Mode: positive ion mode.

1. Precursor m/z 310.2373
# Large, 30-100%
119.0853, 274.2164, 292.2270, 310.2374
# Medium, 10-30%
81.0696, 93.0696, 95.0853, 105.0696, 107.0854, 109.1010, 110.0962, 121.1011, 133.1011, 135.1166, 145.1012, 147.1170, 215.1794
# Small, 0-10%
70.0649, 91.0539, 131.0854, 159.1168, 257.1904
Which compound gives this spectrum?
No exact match. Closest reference: FA 18:2;O3 ([M+H-H2O]+ 311.2217), shifted by -0.9840 (+HN -O). Ion formula C18H32NO3+. Likely change: O replaced by NH (such as acid to amide). The formula is firmer than the structure. Observed at 9.3 min.
Peaks:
81.0696 C6H9+
91.0539 C7H7+
93.0696 C7H9+
95.0853 C7H11+
105.0696 C8H9+
107.0854 C8H11+
109.1010 C8H13+
110.0962 C7H12N+
119.0853 C9H11+
121.1011 C9H13+
131.0854 C10H11+
133.1011 C10H13+
135.1166 C10H15+
145.1012 C11H13+
147.1170 C11H15+
159.1168 C12H15+
257.1904 C18H25O+
274.2164 C18H28NO+
292.2270 C18H30NO2+
310.2374 C18H32NO3+ precursor

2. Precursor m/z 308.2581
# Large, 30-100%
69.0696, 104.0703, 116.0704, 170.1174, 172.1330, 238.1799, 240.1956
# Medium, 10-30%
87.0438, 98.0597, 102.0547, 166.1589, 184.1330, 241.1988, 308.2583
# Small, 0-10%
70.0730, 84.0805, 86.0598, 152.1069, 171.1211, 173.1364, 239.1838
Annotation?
The ion is C19H34NO2+. (p = 1.00). Observed at 9.3 min.
Peaks:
69.0696 C5H9+
84.0805 C5H10N+
86.0598 C4H8NO+
87.0438 C4H7O2+
98.0597 C5H8NO+
102.0547 C4H8NO2+
104.0703 C4H10NO2+
116.0704 C5H10NO2+
152.1069 C9H14NO+
166.1589 C11H20N+
170.1174 C9H16NO2+
172.1330 C9H18NO2+
184.1330 C10H18NO2+
238.1799 C14H24NO2+
240.1956 C14H26NO2+
308.2583 C19H34NO2+ precursor

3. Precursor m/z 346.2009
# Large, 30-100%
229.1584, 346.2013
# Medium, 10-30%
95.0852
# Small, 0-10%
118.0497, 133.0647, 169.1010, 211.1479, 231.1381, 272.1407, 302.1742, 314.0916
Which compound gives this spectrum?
The ion is C20H28NO4+. (p = 1.00). Observed at 10.1 min.
Peaks:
95.0852 C7H11+
118.0497 C4H8NO3+
169.1010 C13H13+
211.1479 C16H19+
229.1584 C16H21O+
346.2013 C20H28NO4+ precursor

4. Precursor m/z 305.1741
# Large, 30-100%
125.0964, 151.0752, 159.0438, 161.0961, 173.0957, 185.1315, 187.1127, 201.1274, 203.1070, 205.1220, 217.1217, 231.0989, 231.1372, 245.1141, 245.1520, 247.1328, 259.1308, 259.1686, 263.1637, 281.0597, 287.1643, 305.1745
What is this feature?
The ion is C18H25O4+. (p = 1.00). Observed at 11.2 min.
Peaks:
125.0964 C8H13O+
151.0752 C9H11O2+
159.0438 C10H7O2+
161.0961 C11H13O+
173.0957 C12H13O+
185.1315 C14H17+
201.1274 C14H17O+
203.1070 C13H15O2+
205.1220 C13H17O2+
217.1217 C14H17O2+
231.1372 C15H19O2+
247.1328 C15H19O3+
259.1686 C17H23O2+
263.1637 C16H23O3+
287.1643 C18H23O3+
305.1745 C18H25O4+ precursor

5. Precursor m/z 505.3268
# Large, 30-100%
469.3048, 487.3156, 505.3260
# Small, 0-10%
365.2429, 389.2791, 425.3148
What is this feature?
C28H45N2O6+; most likely C28H44N2O6 as [M+H]+. No structure assigned. (p = 0.92). Observed at 10.3 min.
Peaks:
389.2791 C23H37N2O3+
469.3048 C28H41N2O4+
487.3156 C28H43N2O5+
505.3260 C28H45N2O6+ precursor

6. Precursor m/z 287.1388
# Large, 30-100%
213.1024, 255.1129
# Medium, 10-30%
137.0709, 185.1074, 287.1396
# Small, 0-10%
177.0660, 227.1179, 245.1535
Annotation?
C16H19N2O3+; most likely C16H18N2O3 as [M+H]+. No structure assigned. (p = 0.98). Observed at 10.8 min.
Peaks:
137.0709 C7H9N2O+
177.0660 C9H9N2O2+
185.1074 C12H13N2+
213.1024 C13H13N2O+
227.1179 C14H15N2O+
255.1129 C15H15N2O2+
287.1396 C16H19N2O3+ precursor

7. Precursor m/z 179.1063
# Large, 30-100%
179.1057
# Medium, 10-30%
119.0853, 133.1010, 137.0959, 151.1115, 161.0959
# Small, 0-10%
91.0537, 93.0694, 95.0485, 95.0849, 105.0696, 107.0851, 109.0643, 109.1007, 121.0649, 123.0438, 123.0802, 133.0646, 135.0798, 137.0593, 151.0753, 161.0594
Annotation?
The ion is C11H15O2+. (p = 1.00). Observed at 11.0 min.
Peaks:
91.0537 C7H7+
93.0694 C7H9+
95.0485 C6H7O+
95.0849 C7H11+
105.0696 C8H9+
107.0851 C8H11+
109.0643 C7H9O+
109.1007 C8H13+
119.0853 C9H11+
121.0649 C8H9O+
123.0438 C7H7O2+
123.0802 C8H11O+
133.0646 C9H9O+
133.1010 C10H13+
135.0798 C9H11O+
137.0593 C8H9O2+
137.0959 C9H13O+
151.0753 C9H11O2+
151.1115 C10H15O+
161.0959 C11H13O+
179.1057 C11H15O2+ precursor

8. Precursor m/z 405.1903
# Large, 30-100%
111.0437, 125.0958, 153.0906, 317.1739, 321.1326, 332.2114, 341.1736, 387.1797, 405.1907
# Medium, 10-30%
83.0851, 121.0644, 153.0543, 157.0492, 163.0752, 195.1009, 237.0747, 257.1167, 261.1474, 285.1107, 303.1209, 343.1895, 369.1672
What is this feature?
C22H29O7+; most likely C22H28O7 as [M+H]+. No structure assigned. (p = 0.94). Observed at 10.4 min.
Peaks:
83.0851 C6H11+
111.0437 C6H7O2+
121.0644 C8H9O+
125.0958 C8H13O+
153.0543 C8H9O3+
153.0906 C9H13O2+
157.0492 C7H9O4+
163.0752 C10H11O2+
195.1009 C11H15O3+
237.0747 C12H13O5+
257.1167 C16H17O3+
261.1474 C16H21O3+
285.1107 C17H17O4+
317.1739 C19H25O4+
321.1326 C17H21O6+
341.1736 C21H25O4+
343.1895 C21H27O4+
387.1797 C22H27O6+
405.1907 C22H29O7+ precursor

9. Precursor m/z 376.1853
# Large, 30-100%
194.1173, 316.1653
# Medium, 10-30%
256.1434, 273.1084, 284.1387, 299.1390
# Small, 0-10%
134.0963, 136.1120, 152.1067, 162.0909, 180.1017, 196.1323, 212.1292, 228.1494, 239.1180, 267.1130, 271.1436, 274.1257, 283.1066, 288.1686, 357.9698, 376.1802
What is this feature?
The ion is C19H26N3O5+. (p = 0.92). Observed at 10.1 min.
Peaks:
136.1120 C9H14N+
152.1067 C9H14NO+
180.1017 C10H14NO2+
194.1173 C11H16NO2+
196.1323 C11H18NO2+
239.1180 C15H15N2O+
256.1434 C15H18N3O+
271.1436 C16H19N2O2+
284.1387 C16H18N3O2+
299.1390 C17H19N2O3+
316.1653 C17H22N3O3+

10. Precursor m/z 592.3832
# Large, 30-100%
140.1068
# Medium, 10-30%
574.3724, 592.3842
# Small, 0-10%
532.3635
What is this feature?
The ion is C33H54NO8+. (p = 0.91). Observed at 9.7 min.
Peaks:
140.1068 C8H14NO+
532.3635 C31H50NO6+
574.3724 C33H52NO7+
592.3842 C33H54NO8+ precursor

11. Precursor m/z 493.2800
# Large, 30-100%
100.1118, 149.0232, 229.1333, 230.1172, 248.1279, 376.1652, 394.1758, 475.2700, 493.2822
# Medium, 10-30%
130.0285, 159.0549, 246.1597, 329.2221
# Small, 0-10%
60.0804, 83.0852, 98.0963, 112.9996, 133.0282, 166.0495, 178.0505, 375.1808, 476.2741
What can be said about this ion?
The ion is C28H37N4O4+. Class: Benzene and substituted derivatives. (p = 0.96). Observed at 11.1 min.
Peaks:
60.0804 C3H10N+
83.0852 C6H11+
98.0963 C6H12N+
100.1118 C6H14N+
133.0282 C8H5O2+
149.0232 C8H5O3+
159.0549 C9H7N2O+
166.0495 C8H8NO3+
178.0505 C9H8NO3+
229.1333 C14H17N2O+
230.1172 C14H16NO2+
246.1597 C14H20N3O+
248.1279 C14H18NO3+
329.2221 C20H29N2O2+
375.1808 C22H23N4O2+
376.1652 C22H22N3O3+
394.1758 C22H24N3O4+
475.2700 C28H35N4O3+
493.2822 C28H37N4O4+ precursor

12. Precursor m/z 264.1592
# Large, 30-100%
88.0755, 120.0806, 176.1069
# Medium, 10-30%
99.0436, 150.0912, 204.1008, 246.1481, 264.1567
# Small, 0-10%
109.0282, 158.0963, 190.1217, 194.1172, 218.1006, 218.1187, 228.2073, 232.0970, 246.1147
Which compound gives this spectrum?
The ion is C15H22NO3+. Class: Benzene and substituted derivatives. (p = 1.00). Observed at 9.5 min.
Peaks:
88.0755 C4H10NO+
99.0436 C5H7O2+
120.0806 C8H10N+
150.0912 C9H12NO+
158.0963 C11H12N+
176.1069 C11H14NO+
190.1217 C12H16NO+
204.1008 C12H14NO2+
246.1481 C15H20NO2+
264.1567 C15H22NO3+ precursor

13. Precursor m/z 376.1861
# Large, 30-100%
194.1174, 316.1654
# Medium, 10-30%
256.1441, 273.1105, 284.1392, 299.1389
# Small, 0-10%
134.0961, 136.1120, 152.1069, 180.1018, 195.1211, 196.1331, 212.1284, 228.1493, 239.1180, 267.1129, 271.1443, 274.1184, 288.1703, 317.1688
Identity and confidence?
The ion is C19H26N3O5+. (p = 0.92). Observed at 10.5 min.
Peaks:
136.1120 C9H14N+
152.1069 C9H14NO+
180.1018 C10H14NO2+
194.1174 C11H16NO2+
196.1331 C11H18NO2+
228.1493 C14H18N3+
239.1180 C15H15N2O+
256.1441 C15H18N3O+
267.1129 C16H15N2O2+
271.1443 C16H19N2O2+
273.1105 C14H15N3O3+•
284.1392 C16H18N3O2+
288.1703 C16H22N3O2+
299.1389 C17H19N2O3+
316.1654 C17H22N3O3+

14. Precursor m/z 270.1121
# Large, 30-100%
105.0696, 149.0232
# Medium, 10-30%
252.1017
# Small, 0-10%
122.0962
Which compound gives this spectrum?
C16H16NO3+; most likely C16H15NO3 as [M+H]+. No structure assigned. Class: Benzene and substituted derivatives. (p = 1.00). Observed at 10.0 min.
Peaks:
105.0696 C8H9+
122.0962 C8H12N+
149.0232 C8H5O3+
252.1017 C16H14NO2+
Chance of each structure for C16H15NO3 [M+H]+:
N-Phenethyl-phthalamic acid, O=C(O)c1ccccc1C(=O)NCCc1ccccc1, p=48%
not listed, p=52%

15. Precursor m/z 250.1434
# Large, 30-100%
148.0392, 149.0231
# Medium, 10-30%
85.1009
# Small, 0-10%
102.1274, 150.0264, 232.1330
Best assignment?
The ion is C14H20NO3+. Class: Benzene and substituted derivatives. (p = 1.00). Observed at 10.5 min.
Peaks:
85.1009 C6H13+
102.1274 C6H16N+
148.0392 C8H6NO2+
149.0231 C8H5O3+
232.1330 C14H18NO2+

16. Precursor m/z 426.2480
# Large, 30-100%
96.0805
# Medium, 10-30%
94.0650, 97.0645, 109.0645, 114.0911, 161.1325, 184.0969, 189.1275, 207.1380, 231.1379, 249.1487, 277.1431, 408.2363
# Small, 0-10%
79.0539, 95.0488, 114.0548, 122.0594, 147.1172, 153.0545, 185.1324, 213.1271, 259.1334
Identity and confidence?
The ion is C22H36NO7+. (p = 0.93). Observed at 9.6 min.
Peaks:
79.0539 C6H7+
94.0650 C6H8N+
95.0488 C6H7O+
96.0805 C6H10N+
97.0645 C6H9O+
109.0645 C7H9O+
114.0548 C5H8NO2+
114.0911 C6H12NO+
122.0594 C7H8NO+
147.1172 C11H15+
153.0545 C8H9O3+
161.1325 C12H17+
184.0969 C9H14NO3+
185.1324 C14H17+
189.1275 C13H17O+
207.1380 C13H19O2+
213.1271 C15H17O+
231.1379 C15H19O2+
249.1487 C15H21O3+
277.1431 C16H21O4+
408.2363 C22H34NO6+

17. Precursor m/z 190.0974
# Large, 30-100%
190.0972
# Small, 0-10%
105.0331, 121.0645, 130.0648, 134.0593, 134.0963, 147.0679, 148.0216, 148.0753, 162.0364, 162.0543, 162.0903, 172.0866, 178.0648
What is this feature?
The ion is C10H12N3O+. (p = 1.00). Observed at 10.7 min.
Peaks:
105.0331 C7H5O+
121.0645 C8H9O+
130.0648 C9H8N+
134.0593 C8H8NO+
134.0963 C9H12N+
147.0679 C9H9NO+•
148.0753 C9H10NO+
172.0866 C10H10N3+
190.0972 C10H12N3O+ precursor

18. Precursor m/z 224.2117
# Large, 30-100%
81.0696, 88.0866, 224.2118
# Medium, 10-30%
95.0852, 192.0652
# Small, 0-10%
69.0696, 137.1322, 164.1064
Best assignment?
C13H26N3+; most likely C13H25N3 as [M+H]+. No structure assigned. (p = 0.93). Observed at 9.7 min.
Peaks:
69.0696 C5H9+
81.0696 C6H9+
88.0866 C3H10N3+
95.0852 C7H11+
224.2118 C13H26N3+ precursor

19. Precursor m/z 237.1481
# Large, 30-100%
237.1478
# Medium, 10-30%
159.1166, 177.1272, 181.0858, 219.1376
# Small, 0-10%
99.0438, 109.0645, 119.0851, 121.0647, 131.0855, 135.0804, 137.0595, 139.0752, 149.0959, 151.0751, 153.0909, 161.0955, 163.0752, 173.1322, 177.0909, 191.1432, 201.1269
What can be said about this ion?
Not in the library, but it fragments like Zerumbone epoxide (CC1=CCCC2(C)OC2CC(C)(C)C=CC1=O) offset by +1.9793 = +O -CH2. Likely C14H20O3, observed as [M+H]+. Treat the relationship as a lead only. Observed at 10.1 min.
Peaks:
109.0645 C7H9O+
119.0851 C9H11+
121.0647 C8H9O+
131.0855 C10H11+
135.0804 C9H11O+
137.0595 C8H9O2+
139.0752 C8H11O2+
149.0959 C10H13O+
151.0751 C9H11O2+
153.0909 C9H13O2+
159.1166 C12H15+
161.0955 C11H13O+
163.0752 C10H11O2+
173.1322 C13H17+
177.0909 C11H13O2+
177.1272 C12H17O+
181.0858 C10H13O3+
191.1432 C13H19O+
201.1269 C14H17O+
219.1376 C14H19O2+
237.1478 C14H21O3+ precursor

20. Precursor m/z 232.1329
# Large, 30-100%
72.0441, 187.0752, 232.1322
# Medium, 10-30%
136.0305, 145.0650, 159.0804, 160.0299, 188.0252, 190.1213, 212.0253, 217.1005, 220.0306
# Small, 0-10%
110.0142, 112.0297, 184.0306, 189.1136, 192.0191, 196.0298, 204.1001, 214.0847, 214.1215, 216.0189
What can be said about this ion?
The ion is C14H18NO2+. (p = 0.99). Observed at 11.2 min.
Peaks:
72.0441 C3H6NO+
145.0650 C10H9O+
159.0804 C11H11O+
187.0752 C12H11O2+
189.1136 C12H15NO+•
190.1213 C12H16NO+
214.1215 C14H16NO+
232.1322 C14H18NO2+ precursor

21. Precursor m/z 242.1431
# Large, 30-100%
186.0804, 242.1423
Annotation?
[M+H]+ of C10H19N5S: Terbutryn, CCNc1nc(NC(C)(C)C)nc(SC)n1. Class: Triazines. (p = 0.94). Observed at 11.1 min.
Peaks:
186.0804 C6H12N5S+ (*Nc1nc(NCC)nc(SC)n1)
242.1423 C10H20N5S+ precursor
Chance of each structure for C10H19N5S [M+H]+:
Terbutryn, CCNc1nc(NC(C)(C)C)nc(SC)n1, p=94%
not listed, p=6%

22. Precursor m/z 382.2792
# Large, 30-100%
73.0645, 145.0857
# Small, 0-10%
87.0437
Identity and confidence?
C18H40NO7+; most likely C18H36O7 as [M+NH4]+. No structure assigned. (p = 0.82). Observed at 10.7 min.
Peaks:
73.0645 C4H9O+
87.0437 C4H7O2+
145.0857 C7H13O3+

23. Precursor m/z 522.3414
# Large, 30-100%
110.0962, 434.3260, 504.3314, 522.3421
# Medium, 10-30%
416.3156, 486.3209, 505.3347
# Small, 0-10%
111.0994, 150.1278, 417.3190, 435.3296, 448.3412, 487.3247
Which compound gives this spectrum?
Ion formula probably C29H48NO7+. (p = 0.70). Observed at 9.6 min.
Peaks:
110.0962 C7H12N+
416.3156 C26H42NO3+
434.3260 C26H44NO4+
486.3209 C29H44NO5+
504.3314 C29H46NO6+
522.3421 C29H48NO7+ precursor

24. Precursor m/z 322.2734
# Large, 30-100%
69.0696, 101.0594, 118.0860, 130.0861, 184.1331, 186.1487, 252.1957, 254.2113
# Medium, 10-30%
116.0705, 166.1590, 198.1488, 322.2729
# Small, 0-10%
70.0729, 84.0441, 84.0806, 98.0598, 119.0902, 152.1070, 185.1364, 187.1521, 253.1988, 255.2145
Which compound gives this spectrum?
The ion is C20H36NO2+. (p = 0.95). Observed at 9.9 min.
Peaks:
69.0696 C5H9+
84.0806 C5H10N+
98.0598 C5H8NO+
101.0594 C5H9O2+
116.0705 C5H10NO2+
118.0860 C5H12NO2+
130.0861 C6H12NO2+
152.1070 C9H14NO+
166.1590 C11H20N+
184.1331 C10H18NO2+
186.1487 C10H20NO2+
198.1488 C11H20NO2+
252.1957 C15H26NO2+
254.2113 C15H28NO2+
322.2729 C20H36NO2+ precursor

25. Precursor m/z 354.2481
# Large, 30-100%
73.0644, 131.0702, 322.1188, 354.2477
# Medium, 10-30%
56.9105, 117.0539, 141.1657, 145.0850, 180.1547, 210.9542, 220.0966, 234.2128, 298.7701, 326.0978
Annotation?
The ion is C16H36NO7+. Another ion of the same compound would help confirm this. (p = 0.91). Observed at 10.7 min.
Peaks:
73.0644 C4H9O+
117.0539 C5H9O3+
131.0702 C6H11O3+
145.0850 C7H13O3+
354.2477 C16H36NO7+ precursor

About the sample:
Source given for the study: environmental samples
Instrument: Q Exactive
Preparation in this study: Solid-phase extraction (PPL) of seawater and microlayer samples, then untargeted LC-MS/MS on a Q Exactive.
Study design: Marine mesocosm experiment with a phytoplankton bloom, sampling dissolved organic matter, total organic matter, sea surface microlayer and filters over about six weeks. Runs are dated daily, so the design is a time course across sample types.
Material: dissolved organic matter
Setting: seaspray mesocosm
Extract: solid-phase extraction (PPL)
Dataset: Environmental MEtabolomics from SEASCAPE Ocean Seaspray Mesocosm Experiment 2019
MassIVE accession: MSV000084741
